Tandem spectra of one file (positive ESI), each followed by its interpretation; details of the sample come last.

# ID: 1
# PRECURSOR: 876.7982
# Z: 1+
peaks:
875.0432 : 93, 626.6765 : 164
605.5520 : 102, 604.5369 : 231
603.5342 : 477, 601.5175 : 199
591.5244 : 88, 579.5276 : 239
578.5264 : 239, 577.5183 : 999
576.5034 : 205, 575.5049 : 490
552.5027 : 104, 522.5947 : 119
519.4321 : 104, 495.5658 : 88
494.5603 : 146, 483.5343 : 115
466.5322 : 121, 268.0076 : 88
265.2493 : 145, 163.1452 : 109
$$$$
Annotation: [M+NH4]+ of TG 52:2, C55H102O6 (rule-based lipid annotation). Retention 12.0 min.
Assigned peaks: m/z 466.5322 C32H68N+; m/z 522.5947 C36H76N+; m/z 575.5049 C37H67O4+; m/z 577.5183 C37H69O4+; m/z 603.5342 C39H71O4+; m/z 605.5520 C39H73O4+

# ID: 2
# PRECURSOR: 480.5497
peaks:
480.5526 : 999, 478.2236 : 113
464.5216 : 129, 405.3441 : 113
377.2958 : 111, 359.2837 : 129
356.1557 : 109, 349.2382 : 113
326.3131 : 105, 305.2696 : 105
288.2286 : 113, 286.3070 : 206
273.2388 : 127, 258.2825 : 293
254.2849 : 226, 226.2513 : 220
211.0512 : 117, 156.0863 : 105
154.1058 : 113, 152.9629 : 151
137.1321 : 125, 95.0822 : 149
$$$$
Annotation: Unassigned. Retention 9.3 min.

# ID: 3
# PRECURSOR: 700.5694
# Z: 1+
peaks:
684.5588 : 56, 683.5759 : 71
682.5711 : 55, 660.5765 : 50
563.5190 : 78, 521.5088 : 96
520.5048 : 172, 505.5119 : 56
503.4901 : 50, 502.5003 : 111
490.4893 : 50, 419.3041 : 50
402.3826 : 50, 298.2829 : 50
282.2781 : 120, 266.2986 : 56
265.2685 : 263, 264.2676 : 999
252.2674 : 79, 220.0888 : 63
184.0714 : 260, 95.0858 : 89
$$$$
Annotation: hexosylceramide; HexCer 18:1;O2/16:0; C40H77NO8; [M+H]+. Double-bond positions are not determined. Retention 11.1 min.
Assigned peaks: m/z 95.0858 C7H11+; m/z 252.2674 C17H34N+; m/z 264.2676 C18H34N+; m/z 282.2781 C18H36NO+; m/z 502.5003 C34H64NO+; m/z 520.5048 C34H66NO2+; m/z 521.5088 C38H65+

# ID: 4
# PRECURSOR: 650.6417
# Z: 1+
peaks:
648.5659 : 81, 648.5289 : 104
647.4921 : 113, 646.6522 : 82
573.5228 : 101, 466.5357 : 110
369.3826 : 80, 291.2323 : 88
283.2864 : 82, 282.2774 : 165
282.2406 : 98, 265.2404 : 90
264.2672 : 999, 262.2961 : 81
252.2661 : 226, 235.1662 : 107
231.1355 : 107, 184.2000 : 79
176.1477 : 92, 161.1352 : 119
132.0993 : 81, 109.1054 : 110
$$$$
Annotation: Level 3: Cer 18:1;O2/24:0 | C42H83NO3 | [M+H]+. Retention 11.6 min.
Assigned peaks: m/z 264.2672 C18H34N+; m/z 282.2406 C17H32NO2+; m/z 282.2774 C18H36NO+; m/z 291.2323 C19H31O2+; m/z 466.5357 C32H68N+

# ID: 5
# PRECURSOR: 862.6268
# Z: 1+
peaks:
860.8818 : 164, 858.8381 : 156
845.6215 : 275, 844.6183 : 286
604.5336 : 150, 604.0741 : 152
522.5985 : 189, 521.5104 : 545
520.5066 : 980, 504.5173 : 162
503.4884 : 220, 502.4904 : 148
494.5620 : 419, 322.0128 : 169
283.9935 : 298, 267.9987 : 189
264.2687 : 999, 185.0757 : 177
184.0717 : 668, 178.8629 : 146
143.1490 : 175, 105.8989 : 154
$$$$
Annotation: Fragments are those of a phosphatidylcholine. Mass fits PC 42:6, C50H88NO8P, as [M+H]+. Retention 10.7 min.
Assigned peaks: m/z 184.0717 C9H12O4+•; m/z 264.2687 C18H34N+; m/z 267.9987 C10H7NO6P+; m/z 283.9935 C10H7NO7P+; m/z 494.5620 C34H72N+; m/z 520.5066 C34H66NO2+; m/z 521.5104 C38H65+; m/z 522.5985 C36H76N+; m/z 844.6183 C50H87NO7P+ (H2O lost)

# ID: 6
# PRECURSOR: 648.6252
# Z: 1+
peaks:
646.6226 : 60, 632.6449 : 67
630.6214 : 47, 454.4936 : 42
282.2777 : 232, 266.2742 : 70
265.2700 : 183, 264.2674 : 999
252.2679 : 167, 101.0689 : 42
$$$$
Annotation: Fragments are those of a ceramide. Mass fits Cer 18:1;O2/24:1, C42H81NO3, as [M+H]+. Retention 12.7 min.
Assigned peaks: m/z 252.2679 C17H34N+; m/z 264.2674 C18H34N+; m/z 282.2777 C18H36NO+; m/z 630.6214 C42H80NO2+ (H2O lost)

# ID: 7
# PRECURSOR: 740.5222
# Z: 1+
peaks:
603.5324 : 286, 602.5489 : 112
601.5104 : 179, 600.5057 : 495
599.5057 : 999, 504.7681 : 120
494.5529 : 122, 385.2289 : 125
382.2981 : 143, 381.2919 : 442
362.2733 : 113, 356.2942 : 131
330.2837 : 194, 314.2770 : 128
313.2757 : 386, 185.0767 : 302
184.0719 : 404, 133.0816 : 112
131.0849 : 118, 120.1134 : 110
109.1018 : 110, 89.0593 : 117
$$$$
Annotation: Ion formula C41H75NO8P+; adduct and structure open. Likely class: Glycerophospholipids. Retention 9.2 min.
Assigned peaks: m/z 109.1018 C8H13+; m/z 131.0849 C10H11+; m/z 184.0719 C9H12O4+•; m/z 313.2757 C22H35N+•; m/z 356.2942 C24H38NO+; m/z 599.5057 C39H67O4+; m/z 602.5489 C39H72NO3+; m/z 603.5324 C39H71O4+

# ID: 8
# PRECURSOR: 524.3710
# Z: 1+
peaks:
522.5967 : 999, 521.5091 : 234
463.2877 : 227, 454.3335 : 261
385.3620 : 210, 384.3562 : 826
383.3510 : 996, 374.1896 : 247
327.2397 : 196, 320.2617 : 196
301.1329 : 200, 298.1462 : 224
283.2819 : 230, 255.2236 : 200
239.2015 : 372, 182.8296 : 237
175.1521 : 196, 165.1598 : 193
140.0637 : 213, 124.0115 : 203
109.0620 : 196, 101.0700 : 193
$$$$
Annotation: LPE 21:0, C26H54NO7P, [M+H]+; lysophosphatidylethanolamine by its class-specific fragments. Retention 8.5 min.
Assigned peaks: m/z 239.2015 C15H27O2+; m/z 383.3510 C24H47O3+

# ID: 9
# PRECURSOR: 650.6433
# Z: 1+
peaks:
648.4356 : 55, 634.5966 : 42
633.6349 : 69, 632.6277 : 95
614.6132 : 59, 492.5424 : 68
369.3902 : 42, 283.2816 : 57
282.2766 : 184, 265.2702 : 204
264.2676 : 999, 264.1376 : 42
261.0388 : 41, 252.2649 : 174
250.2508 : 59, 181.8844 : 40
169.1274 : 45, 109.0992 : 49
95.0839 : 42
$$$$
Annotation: Fragments are those of a ceramide. Mass fits Cer 18:1;O2/24:0, C42H83NO3, as [M+H]+. Retention 12.1 min.
Assigned peaks: m/z 264.2676 C18H34N+

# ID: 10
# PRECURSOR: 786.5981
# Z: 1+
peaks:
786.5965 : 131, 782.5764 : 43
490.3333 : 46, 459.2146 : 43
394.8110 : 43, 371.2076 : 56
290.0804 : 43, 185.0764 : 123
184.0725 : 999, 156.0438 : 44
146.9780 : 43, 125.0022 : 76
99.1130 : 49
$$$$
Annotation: Ion formula C44H85NO8P+; adduct and structure open. Likely class: Glycerophospholipids. Retention 7.6 min.
Assigned peaks: m/z 156.0438 C10H6NO+; m/z 184.0725 C5H15NO4P+; m/z 786.5965 C44H85NO8P+ (precursor)

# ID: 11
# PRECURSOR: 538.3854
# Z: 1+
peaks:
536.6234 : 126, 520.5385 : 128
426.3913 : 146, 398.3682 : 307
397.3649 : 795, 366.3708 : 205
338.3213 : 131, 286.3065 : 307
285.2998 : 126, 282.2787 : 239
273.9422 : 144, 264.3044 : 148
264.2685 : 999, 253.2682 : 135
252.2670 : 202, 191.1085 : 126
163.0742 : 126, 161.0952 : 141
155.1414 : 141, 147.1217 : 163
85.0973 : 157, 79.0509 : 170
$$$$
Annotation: lysophosphatidylethanolamine; LPE 22:0; C27H56NO7P; [M+H]+. Retention 8.7 min.
Assigned peaks: m/z 161.0952 C11H13O+; m/z 163.0742 C10H11O2+; m/z 252.2670 C17H34N+; m/z 264.2685 C18H34N+; m/z 282.2787 C18H36NO+; m/z 366.3708 C24H48NO+; m/z 397.3649 C25H49O3+; m/z 426.3913 C26H52NO3+

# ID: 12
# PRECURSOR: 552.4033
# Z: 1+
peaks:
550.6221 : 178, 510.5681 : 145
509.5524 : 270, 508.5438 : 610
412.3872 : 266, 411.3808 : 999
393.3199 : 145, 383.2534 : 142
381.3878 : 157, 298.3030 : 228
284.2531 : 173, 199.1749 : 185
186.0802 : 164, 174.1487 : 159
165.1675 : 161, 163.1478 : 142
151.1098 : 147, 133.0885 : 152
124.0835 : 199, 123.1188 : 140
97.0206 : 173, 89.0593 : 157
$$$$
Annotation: lysophosphatidylethanolamine; LPE 23:0; C28H58NO7P; [M+H]+. Retention 9.3 min.
Assigned peaks: m/z 163.1478 C12H19+; m/z 174.1487 C9H20NO2+; m/z 383.2534 C18H40O6P+; m/z 411.3808 C26H51O3+

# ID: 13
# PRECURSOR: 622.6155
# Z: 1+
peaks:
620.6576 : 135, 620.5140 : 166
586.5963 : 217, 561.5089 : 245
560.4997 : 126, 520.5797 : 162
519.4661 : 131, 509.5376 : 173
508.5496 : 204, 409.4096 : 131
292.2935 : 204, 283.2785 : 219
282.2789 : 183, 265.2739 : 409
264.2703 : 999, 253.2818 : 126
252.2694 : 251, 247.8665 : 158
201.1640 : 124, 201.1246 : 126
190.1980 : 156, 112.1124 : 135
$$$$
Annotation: Head-group and chain ions give ceramide: Cer 18:1;O2/22:0, C40H79NO3, [M+H]+. Retention 13.1 min.
Assigned peaks: m/z 112.1124 C7H14N+; m/z 201.1640 C15H21+; m/z 252.2694 C17H34N+; m/z 282.2789 C18H36NO+; m/z 520.5797 C36H74N+

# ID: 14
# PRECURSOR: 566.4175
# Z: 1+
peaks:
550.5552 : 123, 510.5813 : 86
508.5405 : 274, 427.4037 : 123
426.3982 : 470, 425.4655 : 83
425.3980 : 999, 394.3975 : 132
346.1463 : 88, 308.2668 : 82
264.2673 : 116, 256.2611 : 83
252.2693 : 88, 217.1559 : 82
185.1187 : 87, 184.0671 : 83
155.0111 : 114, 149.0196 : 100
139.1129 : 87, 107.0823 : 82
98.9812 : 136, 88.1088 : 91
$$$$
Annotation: Lipid: LPE 24:0 (C29H60NO7P, [M+H]+). Retention 9.9 min.
Assigned peaks: m/z 155.0111 C3H8O5P+; m/z 252.2693 C17H34N+; m/z 264.2673 C18H34N+; m/z 425.3980 C27H53O3+

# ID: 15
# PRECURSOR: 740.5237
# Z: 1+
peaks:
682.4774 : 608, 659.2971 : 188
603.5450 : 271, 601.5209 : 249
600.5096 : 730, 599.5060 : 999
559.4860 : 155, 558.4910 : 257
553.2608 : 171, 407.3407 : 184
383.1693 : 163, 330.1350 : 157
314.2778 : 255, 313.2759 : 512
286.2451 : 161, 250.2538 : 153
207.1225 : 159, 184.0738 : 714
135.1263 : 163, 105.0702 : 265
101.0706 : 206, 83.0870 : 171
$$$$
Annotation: Ion formula C41H75NO8P+; adduct and structure open. Likely class: Glycerophospholipids. Retention 8.7 min.
Assigned peaks: m/z 105.0702 C8H9+; m/z 184.0738 C5H15NO4P+; m/z 207.1225 C9H19O5+; m/z 250.2538 C17H32N+; m/z 313.2759 C22H35N+•; m/z 330.1350 C18H20NO5+; m/z 599.5060 C39H67O4+; m/z 600.5096 C35H71NO4P+; m/z 601.5209 C39H69O4+; m/z 682.4774 C38H69NO7P+ (C3H6O lost)

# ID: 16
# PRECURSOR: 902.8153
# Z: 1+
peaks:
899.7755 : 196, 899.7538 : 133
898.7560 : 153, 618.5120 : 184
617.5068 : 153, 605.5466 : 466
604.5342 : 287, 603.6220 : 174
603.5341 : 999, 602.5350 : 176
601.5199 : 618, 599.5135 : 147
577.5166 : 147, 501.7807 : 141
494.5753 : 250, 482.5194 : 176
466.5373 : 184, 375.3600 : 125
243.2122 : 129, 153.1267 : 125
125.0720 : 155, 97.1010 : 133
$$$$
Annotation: Lipid: TG 54:3 (C57H104O6, [M+NH4]+). Retention 12.1 min.
Assigned peaks: m/z 97.1010 C7H13+; m/z 153.1267 C10H17O+; m/z 375.3600 C26H47O+; m/z 577.5166 C37H69O4+; m/z 601.5199 C39H69O4+; m/z 602.5350 C35H72NO6+; m/z 603.5341 C39H71O4+; m/z 605.5466 C39H73O4+; m/z 618.5120 C38H68NO5+

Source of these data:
Species named by the depositors: Pseudomonas aeruginosa group
Mass spectrometer: maXis
This injection: setting: pH 8; material: sputum culture in artificial CF medium
Title: WinCF pH Experiments
Tags: cystic fibrosis
